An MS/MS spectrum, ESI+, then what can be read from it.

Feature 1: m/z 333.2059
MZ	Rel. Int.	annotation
81.0707	18	C6H9+
85.0655	13	C5H9O+
95.0859	9	C7H11+
121.1009	7	C9H13+
123.0806	49	C8H11O+
123.1169	12	C9H15+
127.1556	6
149.0962	11	C10H13O+
151.0756	100	C9H11O2+
167.1071	12	C10H15O2+
222.0289	15
246.8288	6
268.0384	7
333.2057	9	C20H29O4+ (precursor)
The ion is C20H29O4+. RT 10.4 min.
Possible structures for C20H28O4 [M+H]+ (probability): CCOC(=O)C(C)=CCCC1(C)CCc2cc(O)c(C)c(C)c2O1 0.10; CCOC(=O)C(C)=CCCC(C)=CCc1cc(O)c(C)c(C)c1O 0.07; 7'-carboxy-gamma-tocotrienol, CC(=CCCC1(C)CCc2cc(O)c(C)c(C)c2O1)CCC(=O)O 0.05; other 0.78

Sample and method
Species: Synechocystis sp. PCC 6803 substr. GT-T
Mass spectrometer: Q Exactive HF
Extract: solid phase extraction
Material: culture supernatant
Setting: shaking flask culture
Dataset: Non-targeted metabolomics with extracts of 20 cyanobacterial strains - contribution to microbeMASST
